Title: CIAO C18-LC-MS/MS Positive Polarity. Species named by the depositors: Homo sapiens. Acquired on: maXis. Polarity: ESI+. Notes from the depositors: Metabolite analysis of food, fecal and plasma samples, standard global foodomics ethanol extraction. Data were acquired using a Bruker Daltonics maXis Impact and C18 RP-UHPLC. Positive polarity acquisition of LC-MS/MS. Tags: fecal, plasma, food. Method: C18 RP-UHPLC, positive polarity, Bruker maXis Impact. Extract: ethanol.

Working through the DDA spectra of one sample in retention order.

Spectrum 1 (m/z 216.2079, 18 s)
strong (>30%): 128.1074 [C7H14NO+ (C4H12N2 lost)]
medium (5-30%): 72.0815 [C4H10N+] 123.0804 100.0754 [C5H10NO+] 142.1235 [C8H16NO+ (C3H10N2 lost)] 112.1128 [C7H14N+] 84.0818 [C5H10N+] 137.0780 132.1022 97.0636
weak (<5%): 108.0439 93.0687 [C7H9+] 129.1113 116.0705 74.0613 [C3H8NO+] 153.0658 70.0668 97.9703 117.0732 126.0906 148.0591
ID: Likely formula C11H25N3O ([M+H]+, ion C11H26N3O+). Estimated probability 0.76.
Structure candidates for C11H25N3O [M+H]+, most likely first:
CCCC(=O)NCCCNCCCCN (in silico), p=0.06
CCCC(=O)NCCCCNCCCN (in silico), p=0.05
other, p=0.89

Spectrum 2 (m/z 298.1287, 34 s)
strong (>30%): 234.1133 [C13H16NO3+ (CH2O2 + H2O lost)] 120.0808 [C8H10N+] 132.0815 [C9H10N+] 262.1080 [C14H16NO4+ (2 H2O lost)] 130.0664 [C9H8N+] 216.1024 [C13H14NO2+ (CH6O4 lost)]
medium (5-30%): 131.0574 144.0821 [C10H10N+] 156.0814 [C11H10N+] 103.0554 [C8H7+] 280.1186 [C14H18NO5+ (H2O lost)] 162.0917 [C10H12NO+] 87.0322 235.1147 133.0825 198.0909 [C13H12NO+] 174.0923 [C11H12NO+] 123.0807 105.0708 [C8H9+] 91.0555 [C7H7+] 186.0917 [C12H12NO+] 134.0983 [C9H12N+] 129.0700 [C10H9+] 252.1226 [C13H18NO4+ (CH2O2 lost)] 263.1094 169.0951 137.0974 [C9H13O+] 149.0611 [C9H9O2+] 119.0847 [C9H11+] 107.0855 [C8H11+] 170.0977 [C12H12N+]
weak (<5%): 244.0983 [C14H14NO3+ (3 H2O lost)] 199.0998 112.0412 [C5H6NO2+] 163.1488 [C12H19+] 159.1155
ID: Likely formula C14H19NO6 ([M+H]+, ion C14H20NO6+). Class: Carboxylic acids and derivatives. Estimated probability 0.98.
Structure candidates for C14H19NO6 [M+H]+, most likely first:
O=C(O)C(Cc1ccccc1)NCC1(O)OCC(O)C1O, p=0.28
O=CC(NC(Cc1ccccc1)C(=O)O)C(O)C(O)CO (in silico), p=0.05
O=C(O)C(Cc1ccccc1)N=CC(O)C(O)C(O)CO (in silico), p=0.03
other, p=0.64

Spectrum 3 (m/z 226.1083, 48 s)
strong (>30%): 126.0559 [C6H8NO2+] 127.0395 [C6H7O3+ (C5H9NO lost)] 226.1091 [C11H16NO4+ precursor]
medium (5-30%): 123.0811 208.0961 [C11H14NO3+ (H2O lost)] 105.0701 [C8H9+] 119.0874 [C9H11+] 149.0971 [C10H13O+ (CH3NO3 lost)] 95.0858 [C7H11+] 145.0985 164.0748 121.1031 136.0807
weak (<5%): 138.0538 169.0879 [C9H13O3+ (C2H3NO lost)] 166.0883 108.0438 111.0501 128.9379 133.0673 163.0360 180.1049 123.1168 124.0413 209.1060 81.0680 80.0506 82.0645
ID: Likely formula C11H15NO4 ([M+H]+, ion C11H16NO4+). Estimated probability 0.91.
Structure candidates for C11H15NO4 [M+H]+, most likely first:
5-(3-hydroxy-2-methyl-4-oxo-1-pyridinyl)pentanoic acid, Cc1c(O)c(=O)ccn1CCCCC(=O)O, p=0.22
other, p=0.78

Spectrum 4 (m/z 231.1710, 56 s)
strong (>30%): 72.0816 [C4H10N+] 86.0970 [C5H12N+] 116.0722 [C5H10NO2+]
medium (5-30%): 70.0663 [C4H8N+] 110.0718 123.0821 109.1002 [C8H13+] 97.0660 135.0807 111.0795 84.0818 [C5H10N+] 184.1361 95.0843 87.1034 149.1352 83.0509 133.1047
ID: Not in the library, but it fragments like Leucylproline (CC(C)CC(N)C(=O)N1CCCC1C(=O)O) offset by +2.0157 = +H2. (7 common, 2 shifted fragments) That gives C11H22N2O3 ([M+H]+). Treat the relationship as a lead only.

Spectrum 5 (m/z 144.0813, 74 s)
strong (>30%): 144.0807 [C10H10N+ precursor] 115.0553 [C9H7+ (CH3N lost)] 117.0581 91.0550 [C7H7+ (C3H3N lost)]
medium (5-30%): 142.0640 116.0577 89.0401 [C7H5+ (C3H5N lost)] 126.0466 127.0503 105.0471
weak (<5%): 104.0587 129.0596
ID: Ion formula C10H10N+; adduct and structure open. Class: Indoles and derivatives. Estimated probability 1.00.

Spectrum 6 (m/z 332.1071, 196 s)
strong (>30%): 180.0358 314.0958 [C16H16N3O2S+ (H2O lost)] 181.0419 149.0716 [C8H9N2O+]
medium (5-30%): 166.0316 [C8H8NOS+] 86.0969 [C5H12N+] 135.0696 281.1173 185.1655 179.0290 [C8H7N2OS+] 165.0122 [C7H5N2OS+] 280.1084 [C16H14N3O2+ (H4OS lost)] 124.0755 [C7H10NO+] 315.1007 182.0381 134.0603 [C8H8NO+] 183.0396
weak (<5%): 116.0715 [C5H10NO2+] 123.0410 72.0827 123.0824 282.1213 104.0507 161.0684 213.0944 152.0693 286.1005 187.0283 96.0466 184.0475 138.0376 203.1171 151.0747 168.0244 120.0793 188.0753
ID: Likely formula C16H17N3O3S ([M+H]+, ion C16H18N3O3S+). Class: Benzimidazoles. Estimated probability 0.95.
Structure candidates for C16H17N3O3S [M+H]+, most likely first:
COc1ccc2nc(SCc3[nH]cc(C)c(=O)c3CO)[nH]c2c1 (in silico), p=0.16
COc1ccc2nc(S(=O)Cc3[nH]cc(C)c(=O)c3C)[nH]c2c1, p=0.05
other, p=0.79

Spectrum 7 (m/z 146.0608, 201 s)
strong (>30%): 128.0499 [C9H6N+ (H2O lost)]
medium (5-30%): 146.0606 [C9H8NO+ precursor] 129.0502 101.0394 [C8H5+ (CH3NO lost)]
weak (<5%): 77.0396 75.0238 105.0450 130.0476 91.0551 118.0686 127.0423 103.0531
ID: Ion formula C9H8NO+; adduct and structure open. Class: Isoquinolines and derivatives. Estimated probability 1.00.

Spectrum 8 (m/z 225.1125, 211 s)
strong (>30%): 119.0860 [C9H11+] 91.0547 [C7H7+] 137.0966 [C9H13O+ (C3H4O3 lost)]
medium (5-30%): 123.0802 105.0711 [C8H9+] 133.1015 [C10H13+ (C2H4O4 lost)] 143.0861 [C11H11+ (CH6O4 lost)] 121.1049 131.0875 [C10H11+ (C2H6O4 lost)] 107.0849 [C8H11+] 149.0972 [C10H13O+ (C2H4O3 lost)] 109.0658 [C7H9O+] 163.1113 [C11H15O+ (CH2O3 lost)] 117.0700 [C9H9+] 95.0869 [C7H11+] 120.0902 93.0718 [C7H9+] 151.1124 [C10H15O+ (C2H2O3 lost)] 125.0604 [C7H9O2+] 165.0916 [C10H13O2+ (C2H4O2 lost)] 135.1172 [C10H15+ (C2H2O4 lost)] 160.0788 79.0547 [C6H7+] 147.0833 138.0551 135.0808 [C9H11O+ (C3H6O3 lost)] 109.1025 [C8H13+] 95.0515 151.0759 [C9H11O2+ (C3H6O2 lost)]
weak (<5%): 161.0966 [C11H13O+ (CH2O2 + H2O lost)] 97.0657 [C6H9O+]
ID: Ion formula C12H17O4+; adduct and structure open. Estimated probability 1.00.

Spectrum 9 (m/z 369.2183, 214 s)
strong (>30%): 162.0920 [C10H12NO+]
medium (5-30%): 231.1499 [C14H19N2O+] 105.0327 [C7H5O+] 209.0790 163.0947
weak (<5%): 369.2214 [C22H29N2O3+ precursor] 223.0968 367.1680 164.0701 [C9H10NO2+] 193.0158 271.0567 309.1295 123.1175 134.0613 197.0769 123.0795 367.2003 195.0992 208.0973 79.0541 91.0534 163.0723 213.0795 139.0078 182.0814 187.0638 311.1774 239.0585 188.0268 218.0750 121.1011 232.1541 253.1033 179.0874 177.1268 224.1314
ID: Likely formula C22H28N2O3 ([M+H]+, ion C22H29N2O3+). Estimated probability 0.92.

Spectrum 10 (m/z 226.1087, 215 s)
strong (>30%): 166.0863 [C9H12NO2+ (C2H4O2 lost)]
medium (5-30%): 121.1019 120.0811 [C8H10N+] 163.1122 91.0563 167.0911 123.0815 165.0262 149.0962 [C10H13O+ (CH3NO3 lost)] 119.0854 [C9H11+] 122.0613 [C7H8NO+]
weak (<5%): 93.0692 [C7H9+] 138.0920 [C8H12NO+ (C3H4O3 lost)] 145.1018 184.0966 96.0445 148.0767 131.0865 67.0567 164.0172 95.0877 224.0366 105.0703 107.0879 109.0653 122.1033 110.0972 126.0536 147.0789 137.0986 135.1184 193.0156 81.0712 161.0349 135.0798 147.0152
ID: Ion formula C11H16NO4+; adduct and structure open. Estimated probability 0.99.

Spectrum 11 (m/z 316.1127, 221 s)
strong (>30%): 168.0484 [C8H10NOS+] 149.0718 [C8H9N2O+] 136.0765 [C8H10NO+] 137.0837
medium (5-30%): 283.1322 316.1114 [C16H18N3O2S+ precursor] 169.0512 108.0812 [C7H10N+] 154.0871 [C8H12NO2+] 150.0750 134.0487 268.1106 [C15H14N3O2+ (CH4S lost)]
weak (<5%): 109.0878 120.0812 [C8H10N+] 170.0443 181.0429 211.0764 284.1355 229.0497 179.1073 166.0321 180.0370 123.0798 140.0505 135.0473 138.0863 91.0538 107.0723 282.1201 94.0661 269.1058 86.0958 97.0651 147.1152 123.0444 124.0760
ID: Tentative composition C16H18N3O2S+. Estimated probability 0.66.
Structure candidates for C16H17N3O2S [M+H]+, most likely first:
Omeprazole 4-desmethylthioether, COc1ccc2nc(SCc3[nH]cc(C)c(=O)c3C)[nH]c2c1, p=0.15
other, p=0.85

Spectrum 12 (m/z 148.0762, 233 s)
strong (>30%): 133.0530 130.0658 [C9H8N+ (H2O lost)] 105.0341 [C7H5O+ (C2H5N lost)] 104.0519
medium (5-30%): 103.0548 [C8H7+ (CH3NO lost)] 148.0741 77.0406 120.0804 [C8H10N+ (CO lost)] 117.0599 131.0692 105.0568 134.0577 128.0504
weak (<5%): 121.0851
ID: 3-methyl-2-oxindole, C9H9NO, [M+H]+, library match (level 2). SMILES CC1C(=O)Nc2ccccc21 The isomer Cc1c(O)[nH]c2ccccc12 fits about as well. Class: Organoheterocyclic compounds > Indoles and derivatives.

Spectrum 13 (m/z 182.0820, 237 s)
strong (>30%): 136.0755 [C8H10NO+ (CH2O2 lost)] 123.0807
medium (5-30%): 91.0554 [C7H7+ (C2H5NO3 lost)] 137.0800 97.9690 139.0073 108.0571 117.0627 164.0712 [C9H10NO2+ (H2O lost)] 105.0710 [C8H9+ (CH3NO3 lost)] 77.0378 [C6H5+] 157.0189 93.0688 [C7H9+ (C2H3NO3 lost)] 122.0597 [C7H8NO+ (C2H4O2 lost)]
weak (<5%): 137.1382 180.0225
ID: Ion formula C9H12NO3+; adduct and structure open. Estimated probability 1.00.

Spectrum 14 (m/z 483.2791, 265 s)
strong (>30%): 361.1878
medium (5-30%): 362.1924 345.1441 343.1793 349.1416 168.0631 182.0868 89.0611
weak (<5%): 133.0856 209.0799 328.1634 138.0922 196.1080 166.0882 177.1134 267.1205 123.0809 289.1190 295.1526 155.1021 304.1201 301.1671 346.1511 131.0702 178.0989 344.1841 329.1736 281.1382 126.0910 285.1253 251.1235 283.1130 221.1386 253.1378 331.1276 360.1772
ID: Unknown.

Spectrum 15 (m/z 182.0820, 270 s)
strong (>30%): 136.0769 [C8H10NO+ (CH2O2 lost)] 123.0808
medium (5-30%): 91.0548 [C7H7+ (C2H5NO3 lost)] 108.0805 [C7H10N+ (C2H2O3 lost)] 77.0390 [C6H5+] 93.0693 [C7H9+ (C2H3NO3 lost)] 137.0785 95.0893 105.0446 164.0713 [C9H10NO2+ (H2O lost)] 95.0501 [C6H7O+ (C3H5NO2 lost)]
weak (<5%): 124.0846 121.1037 113.9648 162.0671
ID: Ion formula C9H12NO3+; adduct and structure open. Estimated probability 1.00.

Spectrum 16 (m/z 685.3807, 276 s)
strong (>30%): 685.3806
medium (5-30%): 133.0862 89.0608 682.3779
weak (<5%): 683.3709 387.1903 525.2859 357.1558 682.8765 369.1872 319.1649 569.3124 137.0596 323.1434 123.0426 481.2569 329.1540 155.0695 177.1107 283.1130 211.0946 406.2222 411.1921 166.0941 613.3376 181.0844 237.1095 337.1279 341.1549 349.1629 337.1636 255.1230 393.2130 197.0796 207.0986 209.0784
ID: Unassigned.

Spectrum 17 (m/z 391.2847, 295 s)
strong (>30%): 355.2631 [C24H35O2+ (2 H2O lost)]
medium (5-30%): 159.1182 [C12H15+] 213.1653 [C16H21+] 133.1025 [C10H13+] 145.1015 [C11H13+] 173.1344 [C13H17+] 161.1339 [C12H17+] 135.1179 [C10H15+] 356.2672 147.1165 [C11H15+] 187.1485 [C14H19+] 131.0846 [C10H11+] 105.0696 [C8H9+] 199.1497 [C15H19+] 137.0953 [C9H13O+] 337.2490 227.1757 373.2741 [C24H37O3+ (H2O lost)] 175.1499 [C13H19+] 273.1854 [C18H25O2+] 343.2636 [C23H35O2+ (CH4O2 lost)] 171.1168 [C13H15+] 215.1794 [C16H23+] 247.1687 [C16H23O2+] 207.1403 [C13H19O2+] 119.0851 [C9H11+] 95.0854 [C7H11+] 107.0861 [C8H11+] 111.0809 [C7H11O+] 139.0079 181.1219 [C11H17O2+] 113.0605 [C6H9O2+] 335.1807 319.2460 [C24H31+ (H8O4 lost)] 237.1683 227.1449
ID: Ion formula C24H39O4+; adduct and structure open. Class: Steroids and steroid derivatives. Estimated probability 1.00.

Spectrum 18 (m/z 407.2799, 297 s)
strong (>30%): 353.2474 [C24H33O2+ (3 H2O lost)] 307.2423 [C23H31+] 197.1331 [C15H17+] 213.1638 [C16H21+] 371.2578 [C24H35O3+ (2 H2O lost)] 145.1021 [C11H13+] 243.1406 325.2550 [C23H33O+ (CH6O4 lost)] 147.1152 161.1330 [C12H17+]
medium (5-30%): 119.0859 [C9H11+] 211.1492 [C16H19+] 171.1180 [C13H15+] 335.2384 [C24H31O+ (H8O4 lost)] 159.1177 [C12H15+] 199.1487 [C15H19+] 308.2467 123.0828 187.1099 111.0807 245.1559 [C16H21O2+] 253.1595 173.1324 [C13H17+] 157.1009 [C12H13+] 225.1665 185.1333 [C14H17+] 252.1878 317.2216 201.1641 81.0697 [C6H9+] 169.1019 [C13H13+] 223.1484 227.1411 253.1937 135.1187 [C10H15+] 125.0960
ID: C24H38O5, [M+H]+: 3-alpha-7-beta-12-keto or an isomer (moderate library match). C1(=O)CC2C(C(O)CC3CC(O)CCC32C)C2CCC(C(C)CCC(=O)O)C12C. Compound class: Lipids and lipid-like molecules > Steroids and steroid derivatives.
